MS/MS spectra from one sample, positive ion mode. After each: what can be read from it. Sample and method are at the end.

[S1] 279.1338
70.0653 | 1973 [C4H8N+]
84.0808 | 1425 [C5H10N+]
116.0704 | 6523 [C5H10NO2+]
136.0754 | 5317 [C8H10NO+]
156.0119 | 1018
204.0437 | 1282
215.1389 | 3171
261.1233 | 2634 [C14H17N2O3+ loss of H2O]
262.1065 | 1105 [C14H16NO4+ loss of NH3]
279.1341 | 10000 [C14H19N2O4+ (precursor)]
Likely formula C14H18N2O4 ([M+H]+, ion C14H19N2O4+). Class: Carboxylic acids and derivatives. Confidence 0.91. Retention time: 40 s.
Possible structures for C14H18N2O4 [M+H]+ (probability): tyrosyl-proline, NC(Cc1ccc(O)cc1)C(=O)N1CCCC1C(=O)O, p=30%; something else, p=70%

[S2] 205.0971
118.0646 | 897 [C8H8N+ loss of C3H5NO2]
132.0800 | 473 [C9H10N+ loss of C2H3NO2]
144.0803 | 706 [C10H10N+ loss of CH3NO2]
146.0601 | 9360 [C9H8NO+ loss of C2H5NO]
178.0502 | 1920
188.0704 | 10000 [C11H10NO2+ loss of NH3]
205.0984 | 891 [C11H13N2O2+ (precursor)]
C11H12N2O2, seen as [M+H]+. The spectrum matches Tryptophan, NC(Cc1c[nH]c2ccccc12)C(=O)O (MSI level 2). Could also be O=C(O)CNCc1c[nH]c2ccccc12. Retention time: 52 s.

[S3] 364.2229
84.0809 | 1803 [C5H10N+]
121.1012 | 1707 [C9H13+]
124.1122 | 410 [C8H14N+]
167.1071 | 5752 [C10H15O2+]
182.0412 | 485
270.2906 | 504
318.2178 | 1069 [C18H28N3O2+ loss of CH2O2]
364.2233 | 10000 [C19H30N3O4+ (precursor)]
Ion C19H30N3O4+; neutral C19H29N3O4, RDBE 7; structure open. Retention time: 39 s.

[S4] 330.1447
70.0653 | 831 [C4H8N+]
84.0809 | 1174 [C5H10N+]
160.0756 | 2578 [C10H10NO+]
172.0755 | 10000 [C11H10NO+]
174.0914 | 765 [C11H12NO+]
184.0763 | 3518 [C12H10NO+]
201.1014 | 1087 [C12H13N2O+]
301.1172 | 4856 [C16H17N2O4+ loss of CH3N]
313.1216 | 644
330.1494 | 1158
Ion C17H20N3O4+; neutral C17H19N3O4, RDBE 10; structure open. Retention time: 44 s.

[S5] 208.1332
87.0441 | 5967 [C4H7O2+]
107.0851 | 384 [C8H11+]
122.0964 | 8828 [C8H12N+ loss of C4H6O2]
148.1120 | 377 [C10H14N+ loss of C2H4O2]
149.0596 | 651 [C9H9O2+ loss of C3H9N]
161.0592 | 637
162.0550 | 1252
162.0906 | 512 [C10H12NO+ loss of C2H6O]
189.0912 | 688
208.1331 | 10000 [C12H18NO2+ (precursor)]
The ion is C12H18NO2+. Confidence 0.99. Retention time: 42 s.
Possible structures for C12H18NO2 [M]+ (probability): 4-(2,4,6-trimethylpyridin-1-ium-1-yl)butanoic acid, Cc1cc(C)[n+](CCCC(=O)O)c(C)c1, p=24%; something else, p=76%

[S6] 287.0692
70.0654 | 1571 [C4H8N+]
84.0809 | 1175 [C5H10N+]
98.0600 | 3596 [C5H8NO+]
126.0374 | 1481 [C6H8NS+]
138.0372 | 7524 [C7H8NS+]
195.0589 | 1114 [C9H11N2OS+ loss of C2H4O4]
229.0645 | 2441 [C9H13N2O3S+ loss of C2H2O2]
241.0640 | 5586 [C10H13N2O3S+ loss of CH2O2]
259.0746 | 10000 [C10H15N2O4S+ loss of CO]
287.0696 | 1572 [C11H15N2O5S+ (precursor)]
Likely formula C11H14N2O5S ([M+H]+, ion C11H15N2O5S+). Confidence 0.75. Retention time: 37 s.

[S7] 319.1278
70.0654 | 448 [C4H8N+]
84.0807 | 439 [C5H10N+]
130.0860 | 260
211.0865 | 2043 [C13H11N2O+]
229.0978 | 815 [C13H13N2O2+ loss of C3H6O3]
239.0815 | 284
257.0918 | 2223 [C14H13N2O3+ loss of C2H6O2]
301.1176 | 10000 [C16H17N2O4+ loss of H2O]
302.1209 | 836
319.1298 | 4910 [C16H19N2O5+ (precursor)]
Ion formula probably C16H19N2O5+. Confidence 0.81. Retention time: 34 s.
Possible structures for C16H18N2O5 [M+H]+ (probability): OCc1cc2c([nH]c3ccccc32)c(C(O)C(O)C(O)CO)n1, p=6%; 1-(1H-perimidin-2-yl)pentane-1,2,3,4,5-pentol, OCC(O)C(O)C(O)C(O)C1=Nc2cccc3cccc(c23)N1, p=5%; something else, p=89%

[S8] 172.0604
72.0446 | 1327 [C3H6NO+]
72.0810 | 847 [C4H10N+ loss of C3O4]
84.0445 | 7266 [C4H6NO+ loss of C3H4O3]
89.0710 | 1709
89.9398 | 312
102.0549 | 10000 [C4H8NO2+ loss of C3H2O2]
125.9613 | 361
130.9668 | 1333
148.9771 | 2852
149.9399 | 313
The ion is C7H10NO4+. Confidence 1.00. Retention time: 61 s.
Possible structures for C7H11NO5 [M+H-H2O]+ (probability): N-acetyl-dl-glutamic acid, CC(=O)NC(CCC(=O)O)C(=O)O, p=10%; something else, p=90%

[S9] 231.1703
69.0702 | 546 [C5H9+]
70.0653 | 349
84.0809 | 1770 [C5H10N+]
86.0965 | 10000 [C5H12N+]
129.1021 | 1285 [C6H13N2O+]
130.0864 | 743 [C6H12NO2+]
147.1128 | 384
185.0455 | 607
186.0913 | 1071
231.1698 | 1042 [C11H23N2O3+ (precursor)]
Likely formula C11H22N2O3 ([M+H]+, ion C11H23N2O3+). Class: Carboxylic acids and derivatives. Confidence 0.98. Retention time: 40 s.

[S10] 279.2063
84.0809 | 10000 [C5H10N+]
85.0650 | 301
130.0861 | 2810 [C6H12NO2+]
150.1278 | 7739 [C10H16N+]
151.1312 | 287
188.0704 | 330
204.0428 | 345
234.1854 | 502 [C15H24NO+ loss of CH3NO]
261.1229 | 421
279.2063 | 4072 [C16H27N2O2+ (precursor)]
The ion is C16H27N2O2+. Class: Carboxylic acids and derivatives. Confidence 0.99. Retention time: 52 s.

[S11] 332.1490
84.0809 | 1342 [C5H10N+]
86.0964 | 815 [C5H12N+]
87.0441 | 1559 [C4H7O2+]
90.0551 | 320 [C3H8NO2+]
185.0827 | 1030 [C12H11NO+•]
186.0907 | 862 [C12H12NO+]
246.1119 | 1902 [C14H16NO3+ loss of C4H6O2]
270.1129 | 298 [C16H16NO3+ loss of C2H6O2]
271.1200 | 2474 [C16H17NO3+•]
332.1489 | 10000 [C18H22NO5+ (precursor)]
Ion formula probably C18H22NO5+. Confidence 0.72. Retention time: 34 s.

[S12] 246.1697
69.0703 | 975 [C5H9+]
84.0809 | 700 [C5H10N+]
86.0965 | 807 [C5H12N+]
99.0438 | 1935 [C5H7O2+]
114.0663 | 2285
115.0758 | 1256 [C6H11O2+]
158.0610 | 792
187.0965 | 10000 [C9H15O4+ loss of C3H9N]
201.1021 | 1147
246.1711 | 4045 [C12H24NO4+ (precursor)]
The ion is C12H24NO4+. Confidence 0.92. Retention time: 59 s.

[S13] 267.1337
52.0817 | 556
58.0656 | 710 [C3H8N+]
74.0603 | 10000 [C3H8NO+]
77.1108 | 786
82.9868 | 703
120.0810 | 6270 [C8H10N+]
125.0709 | 728
166.0866 | 6235 [C9H12NO2+]
249.1255 | 962
Tentative: H-Thr-Phe-OH (C13H18N2O4, [M+H]+), CC(O)C(N)C(=O)NC(Cc1ccccc1)C(=O)O, or a close isomer. Compound class: Carboxylic acids and derivatives. Retention time: 57 s.

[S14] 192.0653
84.0805 | 511
120.0809 | 307 [C8H10N+ loss of C2O3]
130.0653 | 260 [C9H8N+ loss of CH2O3]
133.0645 | 679 [C9H9O+ loss of CHNO2]
146.0595 | 1090 [C9H8NO+ loss of CH2O2]
146.0965 | 262
147.0677 | 1301 [C9H9NO+•]
148.0757 | 1743 [C9H10NO+ loss of CO2]
174.0663 | 1486
192.0652 | 10000 [C10H10NO3+ (precursor)]
The ion is C10H10NO3+. May be an in-source fragment. Confidence 1.00. Retention time: 54 s.

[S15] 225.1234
161.1074 | 5483 [C10H13N2+ loss of CH2O2 + H2O]
162.1113 | 208
179.0701 | 303
183.0652 | 658
203.0225 | 231
207.1130 | 10000 [C11H15N2O2+ loss of H2O]
208.1152 | 337
225.1268 | 991
Likely formula C11H16N2O3 ([M+H]+, ion C11H17N2O3+). Confidence 0.93. Retention time: 53 s.

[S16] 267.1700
67.0545 | 727 [C5H7+]
70.0655 | 402 [C4H8N+]
84.0810 | 1326 [C5H10N+]
85.0649 | 2717 [C5H9O+]
123.0919 | 771 [C7H11N2+]
136.0616 | 1703
137.1073 | 4204 [C8H13N2+]
141.0656 | 718 [C6H9N2O2+]
221.1644 | 1431 [C13H21N2O+ loss of CH2O2]
267.1703 | 10000 [C14H23N2O3+ (precursor)]
The ion is C14H23N2O3+. Confidence 0.99. Retention time: 37 s.

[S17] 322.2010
84.0810 | 1476 [C5H10N+]
97.0652 | 389 [C6H9O+]
110.0463 | 365
130.0857 | 734 [C6H12NO2+]
177.0545 | 414 [C10H9O3+]
221.1887 | 385
258.1851 | 442 [C17H24NO+ loss of CH2O2 + H2O]
304.1197 | 672
304.1911 | 3660 [C18H26NO3+ loss of H2O]
322.2017 | 10000 [C18H28NO4+ (precursor)]
The ion is C18H28NO4+. Confidence 0.94. Retention time: 40 s.

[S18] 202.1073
72.0447 | 1266 [C3H6NO+]
73.0287 | 1285 [C3H5O2+]
86.0965 | 2241 [C5H12N+]
95.0492 | 853 [C6H7O+]
98.0236 | 1967 [C4H4NO2+]
116.0342 | 2732 [C4H6NO3+ (piece *C(=O)NCCC(=O)O)]
124.0756 | 2661 [C7H10NO+ loss of C2H6O3]
142.0862 | 3154 [C7H12NO2+ loss of C2H4O2]
184.0968 | 3530 [C9H14NO3+ loss of H2O]
202.1072 | 10000 [C9H16NO4+ (precursor)]
[M+H-H2O]+ of pantothenic acid (C9H17NO5); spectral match. CC(C)(CO)C(O)C(=O)NCCC(=O)O. Compound class: Organic oxygen compounds > Organooxygen compounds. Retention time: 33 s.

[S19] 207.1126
87.0440 | 236 [C4H7O2+]
94.0650 | 222 [C6H8N+]
119.0852 | 224 [C9H11+ loss of C2H4N2O2]
122.0964 | 573 [C8H12N+ loss of C3H3NO2]
147.0437 | 340 [C9H7O2+ loss of C2H8N2]
147.0805 | 330 [C10H11O+ loss of CH4N2O]
161.0594 | 354 [C10H9O2+ loss of CH6N2]
161.0957 | 282
162.0543 | 316 [C9H8NO2+ loss of C2H7N]
207.1129 | 10000 [C11H15N2O2+ (precursor)]
The ion is C11H15N2O2+. Confidence 0.95. Retention time: 38 s.
Possible structures for C11H14N2O2 [M+H]+ (probability): O=c1cccc2n1CC1CC2CN(O)C1, p=15%; 2-(6-oxo-1H-pyridin-3-yl)piperidine-1-carbaldehyde, O=CN1CCCCC1c1ccc(=O)[nH]c1, p=11%; something else, p=74%

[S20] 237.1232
84.0809 | 1890 [C5H10N+]
108.0445 | 1056 [C6H6NO+]
120.0807 | 10000 [C8H10N+]
148.1118 | 839 [C10H14N+ loss of C2H3NO3]
179.1177 | 845 [C10H15N2O+ loss of C2H2O2]
192.0654 | 1033 [C10H10NO3+ loss of C2H7N]
192.1021 | 1223 [C11H14NO2+ loss of CH3NO]
193.1334 | 771 [C11H17N2O+ loss of CO2]
219.1131 | 2230 [C12H15N2O2+ loss of H2O]
237.1235 | 7705 [C12H17N2O3+ (precursor)]
Likely formula C12H16N2O3 ([M+H]+, ion C12H17N2O3+). Confidence 0.82. Retention time: 35 s.

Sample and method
Species: Homo sapiens
Mass spectrometer: Q Exactive
Extract: ethanol-water (9:1)
Treatment: baseline (normal sleep)
Method: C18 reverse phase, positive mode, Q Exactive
Material: stool
Time: visit 2
Study: ONR Primary - Stool
